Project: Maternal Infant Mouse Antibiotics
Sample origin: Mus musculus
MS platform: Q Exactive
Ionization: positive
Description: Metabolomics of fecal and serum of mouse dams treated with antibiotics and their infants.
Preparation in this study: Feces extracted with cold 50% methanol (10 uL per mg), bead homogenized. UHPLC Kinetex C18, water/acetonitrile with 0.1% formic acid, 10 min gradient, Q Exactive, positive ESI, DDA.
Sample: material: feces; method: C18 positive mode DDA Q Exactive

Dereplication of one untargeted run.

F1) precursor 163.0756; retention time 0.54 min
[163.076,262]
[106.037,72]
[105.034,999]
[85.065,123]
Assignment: Ion formula C10H11O2+; adduct and structure open.
Peaks:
  163.076: C10H11O2+ precursor
  105.034: C7H5O+
Possible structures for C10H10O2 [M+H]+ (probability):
  Benzoylacetone, CC(=O)CC(=O)c1ccccc1, p=0.48
  Allyl benzoate, C=CCOC(=O)c1ccccc1, p=0.10
  something else, p=0.42

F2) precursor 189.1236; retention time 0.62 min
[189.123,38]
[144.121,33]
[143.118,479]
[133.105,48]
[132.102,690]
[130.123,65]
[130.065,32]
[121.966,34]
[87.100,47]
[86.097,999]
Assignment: Likely formula C8H16N2O3 ([M+H]+, ion C8H17N2O3+). Likely class: Carboxylic acids and derivatives.
Peaks:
  189.123: C8H17N2O3+ precursor
  143.118: C7H15N2O+
  132.102: C6H14NO2+
  130.123: C7H16NO+
  86.097: C5H12N+
Possible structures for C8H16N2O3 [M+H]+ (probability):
  Gly-Ile, CCC(C)C(NC(=O)CN)C(=O)O, p=0.15
  Gly-Leu, CC(C)CC(NC(=O)CN)C(=O)O, p=0.12
  something else, p=0.73

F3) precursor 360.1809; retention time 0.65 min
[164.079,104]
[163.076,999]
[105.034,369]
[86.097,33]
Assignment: Ion formula C20H26NO5+; adduct and structure open. Likely class: Benzene and substituted derivatives.
Peaks:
  163.076: C10H11O2+
  105.034: C7H5O+

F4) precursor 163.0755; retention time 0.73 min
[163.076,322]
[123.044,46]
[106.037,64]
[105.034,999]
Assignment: Ion formula C10H11O2+; adduct and structure open. May be an in-source fragment.
Peaks:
  163.076: C10H11O2+ precursor
  123.044: C7H7O2+
  105.034: C7H5O+

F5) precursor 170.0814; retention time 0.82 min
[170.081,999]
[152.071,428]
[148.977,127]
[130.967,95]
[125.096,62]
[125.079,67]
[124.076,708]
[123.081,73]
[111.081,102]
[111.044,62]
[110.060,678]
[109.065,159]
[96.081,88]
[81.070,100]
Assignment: Ion formula C8H12NO3+; adduct and structure open.
Peaks:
  170.081: C8H12NO3+ precursor
  152.071: C8H10NO2+
  124.076: C7H10NO+
  111.081: C7H11O+
  111.044: C6H7O2+
  110.060: C6H8NO+
  109.065: C7H9O+
  96.081: C6H10N+
  81.070: C6H9+

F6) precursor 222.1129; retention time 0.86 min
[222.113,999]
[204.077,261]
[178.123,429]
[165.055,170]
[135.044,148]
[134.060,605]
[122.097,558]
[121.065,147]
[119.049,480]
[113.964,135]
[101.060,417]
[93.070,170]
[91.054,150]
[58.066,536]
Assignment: Ion formula C12H16NO3+; adduct and structure open.
Peaks:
  222.113: C12H16NO3+ precursor
  178.123: C11H16NO+
  165.055: C9H9O3+
  135.044: C8H7O2+
  134.060: C8H8NO+
  122.097: C8H12N+
  121.065: C8H9O+
  119.049: C8H7O+
  101.060: C5H9O2+
  93.070: C7H9+
  91.054: C7H7+
  58.066: C3H8N+

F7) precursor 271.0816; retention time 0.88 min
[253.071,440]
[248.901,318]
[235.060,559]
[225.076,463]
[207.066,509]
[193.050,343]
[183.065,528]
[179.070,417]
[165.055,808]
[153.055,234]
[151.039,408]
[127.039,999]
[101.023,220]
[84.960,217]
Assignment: Formula C12H14O7 ([M+H]+), rings plus double bonds: 6. No structure assigned.
Peaks:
  253.071: C12H13O6+
  235.060: C12H11O5+
  225.076: C11H13O5+
  207.066: C11H11O4+
  193.050: C10H9O4+
  183.065: C9H11O4+
  179.070: C10H11O3+
  165.055: C9H9O3+
  153.055: C8H9O3+
  151.039: C8H7O3+
  127.039: C6H7O3+
  101.023: C4H5O3+

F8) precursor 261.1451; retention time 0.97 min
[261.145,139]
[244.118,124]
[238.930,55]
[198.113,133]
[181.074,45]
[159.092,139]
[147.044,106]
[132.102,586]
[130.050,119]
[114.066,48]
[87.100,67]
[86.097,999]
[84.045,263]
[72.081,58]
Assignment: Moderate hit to gamma-Glutamylleucine, CC(C)CC(N=C(O)CCC(N)C(=O)O)C(=O)O; C11H20N2O5 as [M+H]+. The formula is firmer than the structure. Belongs to Organic acids and derivatives > Carboxylic acids and derivatives.
Peaks:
  261.145: C11H21N2O5+ precursor
  244.118: C11H18NO5+
  198.113: C10H16NO3+
  132.102: C6H14NO2+
  130.050: C5H8NO3+
  86.097: C5H12N+
  84.045: C4H6NO+
